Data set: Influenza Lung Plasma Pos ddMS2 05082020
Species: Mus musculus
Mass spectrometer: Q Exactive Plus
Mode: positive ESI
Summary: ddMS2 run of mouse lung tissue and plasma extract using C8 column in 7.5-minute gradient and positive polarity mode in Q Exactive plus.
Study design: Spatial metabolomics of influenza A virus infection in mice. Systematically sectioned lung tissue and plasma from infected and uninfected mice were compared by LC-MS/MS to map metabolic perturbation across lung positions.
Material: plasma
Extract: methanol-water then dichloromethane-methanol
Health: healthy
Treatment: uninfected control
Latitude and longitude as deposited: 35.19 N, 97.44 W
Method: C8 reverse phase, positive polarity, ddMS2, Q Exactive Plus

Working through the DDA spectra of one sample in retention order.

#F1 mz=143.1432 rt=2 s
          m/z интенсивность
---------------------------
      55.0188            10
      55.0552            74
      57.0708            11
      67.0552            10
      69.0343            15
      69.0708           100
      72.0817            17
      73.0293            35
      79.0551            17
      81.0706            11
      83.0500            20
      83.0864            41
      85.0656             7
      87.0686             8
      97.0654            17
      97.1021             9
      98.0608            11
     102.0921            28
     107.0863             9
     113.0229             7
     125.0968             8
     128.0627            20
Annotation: Ion C9H19O+, likely [M+H]+ of C9H18O; structure open. (p = 0.97).
Peaks: 97.1021 C7H13+; 85.0656 C5H9O+; 83.0864 C6H11+; 81.0706 C6H9+; 69.0708 C5H9+; 67.0552 C5H7+; 57.0708 C4H9+; 55.0552 C4H7+

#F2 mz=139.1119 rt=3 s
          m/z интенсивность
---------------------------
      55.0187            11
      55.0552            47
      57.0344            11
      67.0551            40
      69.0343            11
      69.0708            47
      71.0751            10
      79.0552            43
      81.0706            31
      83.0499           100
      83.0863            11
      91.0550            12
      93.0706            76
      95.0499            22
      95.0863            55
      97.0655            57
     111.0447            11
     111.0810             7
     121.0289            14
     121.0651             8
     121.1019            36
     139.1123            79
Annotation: Ion formula C9H15O+; adduct and structure open. (p = 1.00).
Peaks: 139.1123 C9H15O+ (precursor); 121.1019 C9H13+; 111.0810 C7H11O+; 97.0655 C6H9O+; 95.0863 C7H11+; 95.0499 C6H7O+; 93.0706 C7H9+; 91.0550 C7H7+; 83.0863 C6H11+; 83.0499 C5H7O+; 81.0706 C6H9+; 79.0552 C6H7+; 69.0708 C5H9+; 69.0343 C4H5O+; 67.0551 C5H7+; 57.0344 C3H5O+; 55.0552 C4H7+; 55.0187 C3H3O+

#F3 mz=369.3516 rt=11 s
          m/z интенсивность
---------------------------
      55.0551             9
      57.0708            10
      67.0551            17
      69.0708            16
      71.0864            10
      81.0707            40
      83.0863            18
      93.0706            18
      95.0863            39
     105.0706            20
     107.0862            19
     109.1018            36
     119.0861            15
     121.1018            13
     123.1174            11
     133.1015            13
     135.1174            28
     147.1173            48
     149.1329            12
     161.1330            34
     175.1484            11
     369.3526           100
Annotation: Ion formula C27H45+; adduct and structure open. Likely class: Steroids and steroid derivatives. (p = 1.00).
Peaks: 369.3526 C27H45+ (precursor); 175.1484 C13H19+; 161.1330 C12H17+; 149.1329 C11H17+; 147.1173 C11H15+; 135.1174 C10H15+; 133.1015 C10H13+; 123.1174 C9H15+; 121.1018 C9H13+; 119.0861 C9H11+; 109.1018 C8H13+; 107.0862 C8H11+; 105.0706 C8H9+; 95.0863 C7H11+; 93.0706 C7H9+; 83.0863 C6H11+; 81.0707 C6H9+; 71.0864 C5H11+; 69.0708 C5H9+; 67.0551 C5H7+; 57.0708 C4H9+; 55.0551 C4H7+

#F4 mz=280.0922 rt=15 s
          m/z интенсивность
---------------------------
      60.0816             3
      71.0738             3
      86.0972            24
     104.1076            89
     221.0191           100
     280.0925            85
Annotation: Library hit: Glycero-3-phosphocholine; C8H20NO6P; [M+Na]+; C[N+](C)(C)CCOP(=O)([O-])OCC(O)CO. Class: Lipids and lipid-like molecules / Glycerophospholipids.
Peaks: 280.0925 C8H20NNaO6P+ (precursor); 221.0191 C5H11NaO6P+ from *CCOP(=O)([O-])OCC(O)CO; 104.1076 C5H14NO+ choline; 86.0972 C5H12N+; 60.0816 C3H10N+ protonated trimethylamine

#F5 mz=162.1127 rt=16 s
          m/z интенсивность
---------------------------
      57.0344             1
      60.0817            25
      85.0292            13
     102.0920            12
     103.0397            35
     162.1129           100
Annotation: Ion formula C7H16NO3+; adduct and structure open. (p = 1.00).
Peaks: 162.1129 C7H16NO3+ (precursor); 103.0397 C4H7O3+; 102.0920 C5H12NO+; 85.0292 C4H5O2+; 60.0817 C3H10N+

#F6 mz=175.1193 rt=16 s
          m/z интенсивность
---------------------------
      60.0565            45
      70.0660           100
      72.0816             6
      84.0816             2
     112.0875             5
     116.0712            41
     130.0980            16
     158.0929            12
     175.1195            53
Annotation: Arginine, C6H14N4O2, [M+H]+, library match (level 2). SMILES N=C(N)NCCCC(N)C(=O)O. Compound class: Organic acids and derivatives / Carboxylic acids and derivatives.
Peaks: 175.1195 C6H15N4O2+ (precursor); 158.0929 C6H12N3O2+; 130.0980 C5H12N3O+; 116.0712 C5H10NO2+ from *CCCC(N)C(=O)O; 112.0875 C5H10N3+; 72.0816 C4H10N+; 70.0660 C4H8N+

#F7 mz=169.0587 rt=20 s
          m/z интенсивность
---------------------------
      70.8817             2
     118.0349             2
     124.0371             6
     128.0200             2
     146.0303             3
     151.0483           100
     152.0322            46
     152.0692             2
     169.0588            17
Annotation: Best structure, with high confidence: Glutamine, NC(=O)CCC(N)C(=O)O (C5H10N2O3, [M+Na]+). Likely class: Carboxylic acids and derivatives. (p = 0.93).
Possible structures for C5H10N2O3 [M+Na]+ (probability): Glutamine, NC(=O)CCC(N)C(=O)O (0.93); not listed (0.07)
Peaks: 169.0588 C5H10N2NaO3+ (precursor); 152.0322 C5H7NNaO3+; 151.0483 C5H8N2NaO2+; 124.0371 C4H7NNaO2+

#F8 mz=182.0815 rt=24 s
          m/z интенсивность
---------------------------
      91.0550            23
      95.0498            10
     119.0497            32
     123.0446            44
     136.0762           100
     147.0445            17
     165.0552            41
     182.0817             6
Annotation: Ion formula C9H12NO3+; adduct and structure open. Likely class: Carboxylic acids and derivatives. (p = 1.00).
Peaks: 182.0817 C9H12NO3+ (precursor); 165.0552 C9H9O3+; 147.0445 C9H7O2+; 136.0762 C8H10NO+; 123.0446 C7H7O2+; 119.0497 C8H7O+; 95.0498 C6H7O+; 91.0550 C7H7+

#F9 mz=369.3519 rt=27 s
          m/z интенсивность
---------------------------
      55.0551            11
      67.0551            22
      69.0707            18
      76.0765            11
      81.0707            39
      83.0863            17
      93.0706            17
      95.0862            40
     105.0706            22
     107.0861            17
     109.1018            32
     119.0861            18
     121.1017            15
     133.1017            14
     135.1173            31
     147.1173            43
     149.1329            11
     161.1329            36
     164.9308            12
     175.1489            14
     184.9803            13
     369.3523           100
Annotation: Ion formula C27H45+; adduct and structure open. Likely class: Steroids and steroid derivatives. (p = 1.00).
Peaks: 369.3523 C27H45+ (precursor); 175.1489 C13H19+; 161.1329 C12H17+; 149.1329 C11H17+; 147.1173 C11H15+; 135.1173 C10H15+; 133.1017 C10H13+; 121.1017 C9H13+; 119.0861 C9H11+; 109.1018 C8H13+; 107.0861 C8H11+; 105.0706 C8H9+; 95.0862 C7H11+; 93.0706 C7H9+; 83.0863 C6H11+; 81.0707 C6H9+; 69.0707 C5H9+; 67.0551 C5H7+; 55.0551 C4H7+

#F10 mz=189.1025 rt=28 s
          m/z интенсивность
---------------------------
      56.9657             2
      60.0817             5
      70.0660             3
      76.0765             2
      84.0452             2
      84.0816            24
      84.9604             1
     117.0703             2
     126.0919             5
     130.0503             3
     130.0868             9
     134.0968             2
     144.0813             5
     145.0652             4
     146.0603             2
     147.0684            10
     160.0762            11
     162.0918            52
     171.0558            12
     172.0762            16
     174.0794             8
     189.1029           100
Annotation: Ion formula C11H13N2O+; adduct and structure open. (p = 1.00).
Peaks: 189.1029 C11H13N2O+ (precursor); 174.0794 C10H10N2O+•; 172.0762 C11H10NO+; 162.0918 C10H12NO+; 160.0762 C10H10NO+; 147.0684 C9H9NO+•; 146.0603 C9H8NO+; 145.0652 C10H9O+; 144.0813 C10H10N+; 84.0816 C5H10N+; 70.0660 C4H8N+

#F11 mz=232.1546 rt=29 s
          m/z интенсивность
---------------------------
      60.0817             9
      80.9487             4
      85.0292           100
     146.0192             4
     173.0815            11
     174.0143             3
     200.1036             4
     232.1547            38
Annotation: [M]+ of CAR 4:0, C11H22NO4; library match, given at the level the spectrum supports. Class: acylcarnitine.
Peaks: 232.1547 C11H22NO4+ (precursor); 173.0815 C8H13O4+; 85.0292 C4H5O2+; 60.0817 C3H10N+

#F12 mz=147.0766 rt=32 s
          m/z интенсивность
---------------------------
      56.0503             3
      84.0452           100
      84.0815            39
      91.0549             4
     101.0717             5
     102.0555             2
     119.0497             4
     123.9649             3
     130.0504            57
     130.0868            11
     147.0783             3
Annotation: Glutamine, C5H10N2O3, [M+H]+, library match (level 2). SMILES N=C(O)CCC(N)C(=O)O. Compound class: Carboxylic acids and derivatives.
Peaks: 147.0783 C5H11N2O3+ (precursor); 130.0504 C5H8NO3+; 102.0555 C4H8NO2+; 101.0717 C4H9N2O+; 84.0452 C4H6NO+; 56.0503 C3H6N+

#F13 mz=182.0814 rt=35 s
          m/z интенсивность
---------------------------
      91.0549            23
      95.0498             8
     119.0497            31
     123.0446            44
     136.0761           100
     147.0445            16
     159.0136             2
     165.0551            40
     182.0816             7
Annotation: Ion formula C9H12NO3+; adduct and structure open. Likely class: Carboxylic acids and derivatives. (p = 1.00).
Peaks: 182.0816 C9H12NO3+ (precursor); 165.0551 C9H9O3+; 147.0445 C9H7O2+; 136.0761 C8H10NO+; 123.0446 C7H7O2+; 119.0497 C8H7O+; 95.0498 C6H7O+; 91.0549 C7H7+

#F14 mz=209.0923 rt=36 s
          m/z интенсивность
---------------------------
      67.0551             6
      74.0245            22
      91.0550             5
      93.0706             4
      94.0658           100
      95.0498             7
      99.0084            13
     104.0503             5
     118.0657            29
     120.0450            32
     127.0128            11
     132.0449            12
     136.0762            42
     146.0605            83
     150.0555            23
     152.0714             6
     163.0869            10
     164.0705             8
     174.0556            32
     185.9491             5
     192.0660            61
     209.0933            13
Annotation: [M+H]+ of Kynurenine (C10H12N2O3); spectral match. Nc1ccccc1C(=O)CC(N)C(=O)O. Belongs to Organooxygen compounds.
Peaks: 209.0933 C10H13N2O3+ (precursor); 192.0660 C10H10NO3+; 174.0556 C10H8NO2+; 163.0869 C9H11N2O+; 150.0555 C8H8NO2+; 146.0605 C9H8NO+; 136.0762 C8H10NO+ from *CC(=O)c1ccccc1N; 132.0449 C8H6NO+; 120.0450 C7H6NO+ from *C(=O)c1ccccc1N; 118.0657 C8H8N+; 104.0503 C7H6N+; 99.0084 C4H3O3+; 94.0658 C6H8N+ from *c1ccccc1N; 74.0245 C2H4NO2+

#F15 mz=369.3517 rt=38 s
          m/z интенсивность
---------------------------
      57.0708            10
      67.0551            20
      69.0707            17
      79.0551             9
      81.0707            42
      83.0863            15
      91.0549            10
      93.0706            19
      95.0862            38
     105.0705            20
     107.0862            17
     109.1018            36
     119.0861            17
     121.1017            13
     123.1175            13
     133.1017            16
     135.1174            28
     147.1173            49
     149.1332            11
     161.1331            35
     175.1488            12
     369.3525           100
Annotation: Ion formula C27H45+; adduct and structure open. Likely class: Steroids and steroid derivatives. (p = 1.00).
Peaks: 369.3525 C27H45+ (precursor); 175.1488 C13H19+; 161.1331 C12H17+; 149.1332 C11H17+; 147.1173 C11H15+; 135.1174 C10H15+; 133.1017 C10H13+; 123.1175 C9H15+; 121.1017 C9H13+; 119.0861 C9H11+; 109.1018 C8H13+; 107.0862 C8H11+; 105.0705 C8H9+; 95.0862 C7H11+; 93.0706 C7H9+; 91.0549 C7H7+; 83.0863 C6H11+; 81.0707 C6H9+; 79.0551 C6H7+; 69.0707 C5H9+; 67.0551 C5H7+; 57.0708 C4H9+

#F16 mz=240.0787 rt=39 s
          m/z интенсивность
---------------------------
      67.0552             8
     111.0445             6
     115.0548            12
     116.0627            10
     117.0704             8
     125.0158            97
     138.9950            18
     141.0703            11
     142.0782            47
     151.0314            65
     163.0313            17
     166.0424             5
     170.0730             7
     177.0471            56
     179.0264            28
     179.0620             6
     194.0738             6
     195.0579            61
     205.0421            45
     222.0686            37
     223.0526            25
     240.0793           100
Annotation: Ion formula C12H15ClNO2+; adduct and structure open. Likely class: Benzene and substituted derivatives. (p = 1.00).
Peaks: 240.0793 C12H15ClNO2+ (precursor); 223.0526 C12H12ClO2+; 222.0686 C12H13ClNO+; 205.0421 C12H10ClO+; 195.0579 C11H12ClO+; 194.0738 C11H13ClN+; 179.0264 C10H8ClO+; 177.0471 C11H10Cl+; 166.0424 C9H9ClN+; 163.0313 C10H8Cl+; 151.0314 C9H8Cl+; 142.0782 C11H10+•; 141.0703 C11H9+; 138.9950 C7H4ClO+; 125.0158 C7H6Cl+; 117.0704 C9H9+; 116.0627 C9H8+•; 115.0548 C9H7+; 111.0445 C6H7O2+; 67.0552 C5H7+

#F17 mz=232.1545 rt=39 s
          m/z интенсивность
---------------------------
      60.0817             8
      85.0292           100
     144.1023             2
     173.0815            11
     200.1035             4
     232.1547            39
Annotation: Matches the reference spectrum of CAR 4:0: C11H22NO4, ion [M]+. Belongs to acylcarnitine.
Peaks: 232.1547 C11H22NO4+ (precursor); 173.0815 C8H13O4+; 144.1023 C7H14NO2+; 85.0292 C4H5O2+; 60.0817 C3H10N+

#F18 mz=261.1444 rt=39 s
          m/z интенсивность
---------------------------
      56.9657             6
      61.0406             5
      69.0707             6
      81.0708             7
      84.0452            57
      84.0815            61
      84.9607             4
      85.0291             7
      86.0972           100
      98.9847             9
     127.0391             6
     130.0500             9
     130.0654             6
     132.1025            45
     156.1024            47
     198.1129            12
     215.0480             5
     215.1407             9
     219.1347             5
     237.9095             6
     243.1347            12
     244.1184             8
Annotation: Ion C11H21N2O5+, likely [M+H]+ of C11H20N2O5; structure open. Likely class: Carboxylic acids and derivatives. (p = 0.92).
Possible structures for C11H20N2O5 [M+H]+ (probability): CC(=O)NC(CCCCNC(C)C(=O)O)C(=O)O (0.12); 2-(6-acetamidohexanoylamino)-3-hydroxypropanoic acid, CC(=O)NCCCCCC(=O)NC(CO)C(=O)O (0.09); not listed (0.79)
Peaks: 244.1184 C11H18NO5+; 243.1347 C11H19N2O4+; 219.1347 C9H19N2O4+; 215.1407 C10H19N2O3+; 198.1129 C10H16NO3+; 156.1024 C8H14NO2+; 132.1025 C6H14NO2+; 130.0654 C9H8N+; 130.0500 C5H8NO3+; 127.0391 C6H7O3+; 86.0972 C5H12N+; 85.0291 C4H5O2+; 84.0815 C5H10N+; 84.0452 C4H6NO+; 81.0708 C6H9+; 69.0707 C5H9+

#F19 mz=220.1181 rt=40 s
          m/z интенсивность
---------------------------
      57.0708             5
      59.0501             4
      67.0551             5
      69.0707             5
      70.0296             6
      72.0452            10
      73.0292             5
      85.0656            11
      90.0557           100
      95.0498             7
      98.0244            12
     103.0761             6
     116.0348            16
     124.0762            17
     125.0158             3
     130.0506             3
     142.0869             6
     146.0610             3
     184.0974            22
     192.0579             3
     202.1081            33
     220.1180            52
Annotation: pantothenic acid, C9H17NO5, [M+H]+, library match (level 2). SMILES CC(C)(CO)C(O)C(=O)NCCC(=O)O. Class: Organic oxygen compounds > Organooxygen compounds.
Peaks: 220.1180 C9H18NO5+ (precursor); 202.1081 C9H16NO4+; 184.0974 C9H14NO3+; 142.0869 C7H12NO2+; 124.0762 C7H10NO+; 116.0348 C4H6NO3+ from *C(=O)NCCC(=O)O; 103.0761 C5H11O2+ from *C(O)C(C)(C)CO; 98.0244 C4H4NO2+; 95.0498 C6H7O+; 90.0557 C3H8NO2+; 85.0656 C5H9O+; 73.0292 C3H5O2+; 72.0452 C3H6NO+; 70.0296 C3H4NO+; 69.0707 C5H9+; 67.0551 C5H7+; 59.0501 C3H7O+; 57.0708 C4H9+

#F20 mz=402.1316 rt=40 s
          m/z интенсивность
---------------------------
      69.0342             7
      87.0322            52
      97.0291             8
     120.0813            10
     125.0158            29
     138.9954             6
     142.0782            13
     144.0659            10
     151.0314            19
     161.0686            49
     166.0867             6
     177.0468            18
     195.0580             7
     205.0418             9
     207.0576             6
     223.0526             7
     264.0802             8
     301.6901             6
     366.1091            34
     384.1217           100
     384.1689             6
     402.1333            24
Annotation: Level 4: C17H24NO8P | [M+H]+.
Peaks: 402.1333 C17H25NO8P+ (precursor); 384.1217 C17H23NO7P+; 264.0802 C13H15NO3P+; 223.0526 C11H12O3P+; 166.0867 C9H12NO2+; 144.0659 C6H10NO3+; 120.0813 C8H10N+; 97.0291 C5H5O2+; 69.0342 C4H5O+

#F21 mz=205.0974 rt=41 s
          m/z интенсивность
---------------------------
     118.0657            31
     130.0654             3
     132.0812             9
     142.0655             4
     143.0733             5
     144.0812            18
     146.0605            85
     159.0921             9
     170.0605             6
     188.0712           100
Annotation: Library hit: Tryptophan; C11H12N2O2; [M+H]+; NC(Cc1c[nH]c2ccccc12)C(=O)O. Ambiguous: O=C(O)CNCc1c[nH]c2ccccc12 fits too. Belongs to Organoheterocyclic compounds / Indoles and derivatives.
Peaks: 188.0712 C11H10NO2+; 170.0605 C11H8NO+; 159.0921 C10H11N2+; 146.0605 C9H8NO+; 144.0812 C10H10N+; 142.0655 C10H8N+; 132.0812 C9H10N+; 130.0654 C9H8N+; 118.0657 C8H8N+

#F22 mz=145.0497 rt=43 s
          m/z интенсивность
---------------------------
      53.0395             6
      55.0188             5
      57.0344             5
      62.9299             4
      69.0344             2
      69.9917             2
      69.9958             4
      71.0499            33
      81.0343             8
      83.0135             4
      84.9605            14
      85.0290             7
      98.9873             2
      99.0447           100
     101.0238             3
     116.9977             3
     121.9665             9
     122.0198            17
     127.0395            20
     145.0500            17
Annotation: Ion formula C6H9O4+; adduct and structure open. (p = 1.00).
Peaks: 145.0500 C6H9O4+ (precursor); 127.0395 C6H7O3+; 99.0447 C5H7O2+; 85.0290 C4H5O2+; 81.0343 C5H5O+; 71.0499 C4H7O+; 57.0344 C3H5O+; 55.0188 C3H3O+; 53.0395 C4H5+

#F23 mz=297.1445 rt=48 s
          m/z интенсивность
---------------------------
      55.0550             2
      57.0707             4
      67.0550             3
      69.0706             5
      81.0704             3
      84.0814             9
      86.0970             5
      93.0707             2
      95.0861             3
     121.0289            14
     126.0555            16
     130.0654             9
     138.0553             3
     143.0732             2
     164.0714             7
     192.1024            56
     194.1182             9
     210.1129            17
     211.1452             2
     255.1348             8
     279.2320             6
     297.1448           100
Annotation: Ion C14H21N2O5+, likely [M+H]+ of C14H20N2O5; structure open. Likely class: Carboxylic acids and derivatives. (p = 0.94).
Possible structures for C14H20N2O5 [M+H]+ (probability): CC(=O)NC(CCCCn1cc(O)c(=O)cc1C)C(=O)O (in silico) (0.07); CC(=O)NC(CCCCn1ccc(=O)c(O)c1C)C(=O)O (in silico) (0.05); CC(=O)NC(CCCCNCC(=O)c1ccco1)C(=O)O (in silico) (0.04); not listed (0.84)
Peaks: 297.1448 C14H21N2O5+ (precursor); 255.1348 C12H19N2O4+; 211.1452 C11H19N2O2+; 210.1129 C11H16NO3+; 194.1182 C11H16NO2+; 192.1024 C11H14NO2+; 164.0714 C9H10NO2+; 138.0553 C7H8NO2+; 130.0654 C9H8N+; 126.0555 C6H8NO2+; 121.0289 C7H5O2+; 95.0861 C7H11+; 93.0707 C7H9+; 86.0970 C5H12N+; 84.0814 C5H10N+; 81.0704 C6H9+; 69.0706 C5H9+; 67.0550 C5H7+; 57.0707 C4H9+; 55.0550 C4H7+

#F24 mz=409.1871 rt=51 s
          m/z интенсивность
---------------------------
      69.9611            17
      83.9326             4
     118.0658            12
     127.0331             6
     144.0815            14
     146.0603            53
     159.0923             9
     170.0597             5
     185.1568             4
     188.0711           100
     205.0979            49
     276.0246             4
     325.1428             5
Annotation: Ion formula C22H25N4O4+; adduct and structure open. Likely class: Indoles and derivatives. (p = 0.99).
Possible structures for C11H12N2O2 [2M+H]+ (probability): Tryptophan, NC(Cc1c[nH]c2ccccc12)C(=O)O (0.30); not listed (0.70)
Peaks: 205.0979 C11H13N2O2+; 188.0711 C11H10NO2+; 159.0923 C10H11N2+; 146.0603 C9H8NO+; 144.0815 C10H10N+; 118.0658 C8H8N+

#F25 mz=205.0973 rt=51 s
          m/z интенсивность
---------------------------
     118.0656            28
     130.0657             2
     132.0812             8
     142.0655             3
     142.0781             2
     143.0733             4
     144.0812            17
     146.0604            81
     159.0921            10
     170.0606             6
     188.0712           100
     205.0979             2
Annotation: C11H12N2O2, seen as [M+H]+. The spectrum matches Tryptophan, NC(Cc1c[nH]c2ccccc12)C(=O)O (MSI level 2). Alternative with the same formula: O=C(O)CNCc1c[nH]c2ccccc12. Compound class: Indoles and derivatives.
Peaks: 205.0979 C11H13N2O2+ (precursor); 188.0712 C11H10NO2+; 170.0606 C11H8NO+; 159.0921 C10H11N2+; 146.0604 C9H8NO+; 144.0812 C10H10N+; 142.0655 C10H8N+; 132.0812 C9H10N+; 130.0657 C9H8N+; 118.0656 C8H8N+
